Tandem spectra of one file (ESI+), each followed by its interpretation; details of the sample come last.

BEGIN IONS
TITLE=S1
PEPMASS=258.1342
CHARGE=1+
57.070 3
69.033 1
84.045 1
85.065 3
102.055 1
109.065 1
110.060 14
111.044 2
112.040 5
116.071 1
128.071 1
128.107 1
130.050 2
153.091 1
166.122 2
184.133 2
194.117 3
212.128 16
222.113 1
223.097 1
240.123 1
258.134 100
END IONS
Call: Composition C12H20NO5+; not identified further. (p = 0.99). Retention 199 s.
Peak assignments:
  m/z 258.134 C12H20NO5+ precursor
  m/z 240.123 C12H18NO4+ (H2O lost)
  m/z 223.097 C12H15O4+ (H2O + NH3 lost)
  m/z 222.113 C12H16NO3+ (2 H2O lost)
  m/z 212.128 C11H18NO3+ (CH2O2 lost)
  m/z 194.117 C11H16NO2+ (CH2O2 + H2O lost)
  m/z 184.133 C10H18NO2+ (C2H2O3 lost)
  m/z 166.122 C10H16NO+ (C2H4O4 lost)
  m/z 153.091 C9H13O2+
  m/z 130.050 C5H8NO3+
  m/z 128.107 C7H14NO+
  m/z 128.071 C6H10NO2+
  m/z 116.071 C5H10NO2+
  m/z 112.040 C5H6NO2+
  m/z 111.044 C6H7O2+
  m/z 110.060 C6H8NO+
  m/z 109.065 C7H9O+
  m/z 102.055 C4H8NO2+
  m/z 85.065 C5H9O+
  m/z 84.045 C4H6NO+
  m/z 69.033 C4H5O+
  m/z 57.070 C4H9+

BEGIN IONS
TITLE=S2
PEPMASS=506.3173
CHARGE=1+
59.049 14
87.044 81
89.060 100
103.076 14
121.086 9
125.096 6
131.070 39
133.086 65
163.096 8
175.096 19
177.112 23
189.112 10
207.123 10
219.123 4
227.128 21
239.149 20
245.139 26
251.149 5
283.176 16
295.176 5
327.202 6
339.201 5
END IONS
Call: Ion C21H48NO12+, likely [M+NH4]+ of C21H44O12; structure open. Class: Organooxygen compounds. (p = 0.93). Retention 207 s.
Peak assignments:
  m/z 327.202 C14H31O8+
  m/z 283.176 C12H27O7+
  m/z 251.149 C11H23O6+
  m/z 245.139 C12H21O5+
  m/z 239.149 C10H23O6+
  m/z 227.128 C12H19O4+
  m/z 219.123 C10H19O5+
  m/z 207.123 C9H19O5+
  m/z 189.112 C9H17O4+
  m/z 177.112 C8H17O4+
  m/z 175.096 C8H15O4+
  m/z 163.096 C7H15O4+
  m/z 133.086 C6H13O3+
  m/z 131.070 C6H11O3+
  m/z 125.096 C8H13O+
  m/z 121.086 C5H13O3+
  m/z 103.076 C5H11O2+
  m/z 89.060 C4H9O2+
  m/z 87.044 C4H7O2+
  m/z 59.049 C3H7O+

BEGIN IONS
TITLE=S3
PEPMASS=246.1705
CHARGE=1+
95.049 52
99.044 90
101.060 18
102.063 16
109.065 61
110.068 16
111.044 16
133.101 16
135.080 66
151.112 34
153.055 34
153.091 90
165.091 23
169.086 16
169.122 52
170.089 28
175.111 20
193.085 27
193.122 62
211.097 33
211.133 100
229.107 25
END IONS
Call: Composition C12H24NO4+; not identified further. (p = 1.00). Retention 199 s.
Peak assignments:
  m/z 211.133 C12H19O3+ (H2O + NH3 lost)
  m/z 193.122 C12H17O2+ (2 H2O + NH3 lost)
  m/z 175.111 C12H15O+ (H9NO3 lost)
  m/z 169.122 C10H17O2+ (C2H7NO2 lost)
  m/z 169.086 C9H13O3+ (C3H11NO lost)
  m/z 165.091 C10H13O2+ (C2H11NO2 lost)
  m/z 153.091 C9H13O2+ (C3H11NO2 lost)
  m/z 151.112 C10H15O+ (C2H9NO3 lost)
  m/z 135.080 C9H11O+
  m/z 133.101 C10H13+
  m/z 111.044 C6H7O2+
  m/z 109.065 C7H9O+
  m/z 101.060 C5H9O2+
  m/z 99.044 C5H7O2+
  m/z 95.049 C6H7O+

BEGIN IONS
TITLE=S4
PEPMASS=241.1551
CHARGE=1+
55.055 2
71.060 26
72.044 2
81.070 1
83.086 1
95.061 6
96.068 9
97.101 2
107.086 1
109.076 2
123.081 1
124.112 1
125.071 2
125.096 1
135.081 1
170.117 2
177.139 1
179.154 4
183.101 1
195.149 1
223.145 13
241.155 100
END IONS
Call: Composition C12H21N2O3+; not identified further. (p = 0.92). Retention 202 s.
Peak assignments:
  m/z 241.155 C12H21N2O3+ precursor
  m/z 223.145 C12H19N2O2+ (H2O lost)
  m/z 179.154 C11H19N2+ (CH2O3 lost)
  m/z 177.139 C11H17N2+ (CH2O2 + H2O lost)
  m/z 170.117 C9H16NO2+ (C3H5NO lost)
  m/z 135.081 C9H11O+
  m/z 125.071 C6H9N2O+
  m/z 124.112 C8H14N+
  m/z 109.076 C6H9N2+
  m/z 107.086 C8H11+
  m/z 97.101 C7H13+
  m/z 95.061 C5H7N2+
  m/z 83.086 C6H11+
  m/z 72.044 C3H6NO+
  m/z 71.060 C3H7N2+
  m/z 55.055 C4H7+

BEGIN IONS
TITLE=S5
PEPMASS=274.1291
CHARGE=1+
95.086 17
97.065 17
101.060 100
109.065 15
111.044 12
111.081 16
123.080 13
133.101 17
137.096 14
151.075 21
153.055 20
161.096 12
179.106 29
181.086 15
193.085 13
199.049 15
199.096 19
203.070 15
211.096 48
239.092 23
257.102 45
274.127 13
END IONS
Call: Composition C12H20NO6+; not identified further. (p = 0.99). Retention 199 s.
Peak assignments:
  m/z 274.127 C12H20NO6+ precursor
  m/z 257.102 C12H17O6+ (NH3 lost)
  m/z 239.092 C12H15O5+ (H2O + NH3 lost)
  m/z 211.096 C11H15O4+ (CH5NO2 lost)
  m/z 203.070 C12H11O3+ (H9NO3 lost)
  m/z 199.096 C10H15O4+ (C2H5NO2 lost)
  m/z 193.085 C11H13O3+ (CH7NO3 lost)
  m/z 181.086 C10H13O3+ (C2H7NO3 lost)
  m/z 179.106 C11H15O2+ (CH5NO4 lost)
  m/z 161.096 C11H13O+
  m/z 153.055 C8H9O3+
  m/z 151.075 C9H11O2+
  m/z 137.096 C9H13O+
  m/z 133.101 C10H13+
  m/z 123.080 C8H11O+
  m/z 111.081 C7H11O+
  m/z 111.044 C6H7O2+
  m/z 109.065 C7H9O+
  m/z 101.060 C5H9O2+
  m/z 97.065 C6H9O+
  m/z 95.086 C7H11+

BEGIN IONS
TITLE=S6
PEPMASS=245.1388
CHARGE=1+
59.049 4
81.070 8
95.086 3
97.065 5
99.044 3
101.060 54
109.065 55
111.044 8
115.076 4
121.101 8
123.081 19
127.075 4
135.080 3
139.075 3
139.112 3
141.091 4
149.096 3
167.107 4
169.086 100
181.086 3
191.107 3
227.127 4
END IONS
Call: Composition C12H21O5+; not identified further. (p = 0.98). Retention 209 s.
Peak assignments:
  m/z 169.086 C9H13O3+ (C3H8O2 lost)
  m/z 123.081 C8H11O+
  m/z 121.101 C9H13+
  m/z 111.044 C6H7O2+
  m/z 109.065 C7H9O+
  m/z 101.060 C5H9O2+
  m/z 97.065 C6H9O+
  m/z 81.070 C6H9+

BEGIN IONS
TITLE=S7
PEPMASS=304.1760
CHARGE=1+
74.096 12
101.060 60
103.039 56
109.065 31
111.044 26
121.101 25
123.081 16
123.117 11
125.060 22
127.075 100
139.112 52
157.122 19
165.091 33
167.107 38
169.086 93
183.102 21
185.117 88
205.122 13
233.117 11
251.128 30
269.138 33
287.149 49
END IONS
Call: Composition C14H26NO6+; not identified further. (p = 1.00). Retention 199 s.
Peak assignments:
  m/z 287.149 C14H23O6+ (NH3 lost)
  m/z 269.138 C14H21O5+ (H2O + NH3 lost)
  m/z 251.128 C14H19O4+ (2 H2O + NH3 lost)
  m/z 233.117 C14H17O3+ (H9NO3 lost)
  m/z 205.122 C13H17O2+ (CH9NO4 lost)
  m/z 185.117 C10H17O3+
  m/z 183.102 C10H15O3+
  m/z 169.086 C9H13O3+
  m/z 167.107 C10H15O2+
  m/z 165.091 C10H13O2+
  m/z 157.122 C9H17O2+
  m/z 139.112 C9H15O+
  m/z 127.075 C7H11O2+
  m/z 125.060 C7H9O2+
  m/z 123.117 C9H15+
  m/z 123.081 C8H11O+
  m/z 121.101 C9H13+
  m/z 111.044 C6H7O2+
  m/z 109.065 C7H9O+
  m/z 103.039 C4H7O3+
  m/z 101.060 C5H9O2+

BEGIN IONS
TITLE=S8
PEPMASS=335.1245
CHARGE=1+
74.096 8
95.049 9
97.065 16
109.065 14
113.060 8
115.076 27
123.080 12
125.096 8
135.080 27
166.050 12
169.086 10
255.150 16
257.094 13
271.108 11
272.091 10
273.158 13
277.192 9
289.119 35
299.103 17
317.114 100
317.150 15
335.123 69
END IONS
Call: Ion C16H19N2O6+, likely [M+H]+ of C16H18N2O6; structure open. (p = 0.78). Retention 202 s.
Peak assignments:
  m/z 335.123 C16H19N2O6+ precursor
  m/z 317.114 C16H17N2O5+ (H2O lost)
  m/z 299.103 C16H15N2O4+ (2 H2O lost)
  m/z 289.119 C15H17N2O4+ (CH2O2 lost)
  m/z 272.091 C15H14NO4+ (CH5NO2 lost)
  m/z 271.108 C15H15N2O3+ (CH2O2 + H2O lost)
  m/z 169.086 C9H13O3+
  m/z 166.050 C8H8NO3+
  m/z 135.080 C9H11O+
  m/z 125.096 C8H13O+
  m/z 123.080 C8H11O+
  m/z 115.076 C6H11O2+
  m/z 113.060 C6H9O2+
  m/z 109.065 C7H9O+
  m/z 97.065 C6H9O+
  m/z 95.049 C6H7O+
  m/z 74.096 C4H12N+

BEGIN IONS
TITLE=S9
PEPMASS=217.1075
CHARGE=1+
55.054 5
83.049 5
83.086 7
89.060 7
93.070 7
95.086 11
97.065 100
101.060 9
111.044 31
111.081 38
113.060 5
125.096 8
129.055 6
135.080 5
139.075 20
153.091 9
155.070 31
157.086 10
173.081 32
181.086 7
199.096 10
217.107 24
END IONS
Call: Composition C10H17O5+; not identified further. (p = 1.00). Retention 204 s.
Peak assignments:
  m/z 217.107 C10H17O5+ precursor
  m/z 199.096 C10H15O4+ (H2O lost)
  m/z 181.086 C10H13O3+ (2 H2O lost)
  m/z 173.081 C8H13O4+ (C2H4O lost)
  m/z 157.086 C8H13O3+ (C2H4O2 lost)
  m/z 155.070 C8H11O3+ (C2H6O2 lost)
  m/z 153.091 C9H13O2+ (CH2O2 + H2O lost)
  m/z 139.075 C8H11O2+ (C2H6O3 lost)
  m/z 135.080 C9H11O+ (CH6O4 lost)
  m/z 129.055 C6H9O3+ (C4H8O2 lost)
  m/z 125.096 C8H13O+ (C2H4O4 lost)
  m/z 113.060 C6H9O2+
  m/z 111.081 C7H11O+
  m/z 111.044 C6H7O2+
  m/z 101.060 C5H9O2+
  m/z 97.065 C6H9O+
  m/z 95.086 C7H11+
  m/z 93.070 C7H9+
  m/z 89.060 C4H9O2+
  m/z 83.086 C6H11+
  m/z 83.049 C5H7O+
  m/z 55.054 C4H7+

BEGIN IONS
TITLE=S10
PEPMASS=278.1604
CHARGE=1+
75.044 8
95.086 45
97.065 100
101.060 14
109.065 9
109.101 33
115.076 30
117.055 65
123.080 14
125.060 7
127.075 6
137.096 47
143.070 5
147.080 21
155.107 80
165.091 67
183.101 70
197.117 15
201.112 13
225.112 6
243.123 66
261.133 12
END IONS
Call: Ion C12H24NO6+, likely [M+NH4]+ of C12H20O6; structure open. (p = 0.99). Retention 208 s.
Peak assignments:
  m/z 261.133 C12H21O6+ (NH3 lost)
  m/z 243.123 C12H19O5+ (H2O + NH3 lost)
  m/z 225.112 C12H17O4+ (2 H2O + NH3 lost)
  m/z 201.112 C10H17O4+ (C2H7NO2 lost)
  m/z 197.117 C11H17O3+ (CH7NO3 lost)
  m/z 183.101 C10H15O3+ (C2H9NO3 lost)
  m/z 165.091 C10H13O2+
  m/z 155.107 C9H15O2+
  m/z 147.080 C10H11O+
  m/z 143.070 C7H11O3+
  m/z 137.096 C9H13O+
  m/z 127.075 C7H11O2+
  m/z 125.060 C7H9O2+
  m/z 123.080 C8H11O+
  m/z 117.055 C5H9O3+
  m/z 115.076 C6H11O2+
  m/z 109.101 C8H13+
  m/z 109.065 C7H9O+
  m/z 101.060 C5H9O2+
  m/z 97.065 C6H9O+
  m/z 95.086 C7H11+
  m/z 75.044 C3H7O2+

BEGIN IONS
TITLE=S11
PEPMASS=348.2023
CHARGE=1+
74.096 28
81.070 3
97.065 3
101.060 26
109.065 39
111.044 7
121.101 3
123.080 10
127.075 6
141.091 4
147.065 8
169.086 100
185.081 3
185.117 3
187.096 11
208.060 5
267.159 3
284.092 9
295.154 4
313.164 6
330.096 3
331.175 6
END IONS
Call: Composition C16H30NO7+; not identified further. (p = 0.97). Retention 208 s.
Peak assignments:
  m/z 331.175 C16H27O7+ (NH3 lost)
  m/z 313.164 C16H25O6+ (H2O + NH3 lost)
  m/z 187.096 C9H15O4+
  m/z 169.086 C9H13O3+
  m/z 147.065 C6H11O4+
  m/z 127.075 C7H11O2+
  m/z 123.080 C8H11O+
  m/z 111.044 C6H7O2+
  m/z 109.065 C7H9O+
  m/z 101.060 C5H9O2+

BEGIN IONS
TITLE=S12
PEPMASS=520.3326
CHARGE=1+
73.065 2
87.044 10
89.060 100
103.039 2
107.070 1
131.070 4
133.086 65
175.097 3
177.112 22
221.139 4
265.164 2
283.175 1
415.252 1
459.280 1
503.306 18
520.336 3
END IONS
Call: undecaethylene glycol, C22H46O12, [M+NH4]+, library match (level 2). SMILES OCCOCCOCCOCCOCCOCCOCCOCCOCCOCCOCCO A positional isomer or stereoisomer could give the same spectrum. Compound class: Organic oxygen compounds > Organooxygen compounds. Retention 209 s.
Peak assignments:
  m/z 520.336 C22H50NO12+ precursor
  m/z 503.306 C22H47O12+ (NH3 lost)
  m/z 221.139 C10H21O5+ from *CCOCCOCCOCCOCCO
  m/z 177.112 C8H17O4+ from *CCOCCOCCOCCO
  m/z 175.097 C8H15O4+
  m/z 133.086 C6H13O3+ from *CCOCCOCCO
  m/z 131.070 C6H11O3+
  m/z 89.060 C4H9O2+ from *CCOCCO
  m/z 87.044 C4H7O2+
  m/z 73.065 C4H9O+

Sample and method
Species named by the depositors: Cyanobacteria
Acquired on: Q Exactive
Study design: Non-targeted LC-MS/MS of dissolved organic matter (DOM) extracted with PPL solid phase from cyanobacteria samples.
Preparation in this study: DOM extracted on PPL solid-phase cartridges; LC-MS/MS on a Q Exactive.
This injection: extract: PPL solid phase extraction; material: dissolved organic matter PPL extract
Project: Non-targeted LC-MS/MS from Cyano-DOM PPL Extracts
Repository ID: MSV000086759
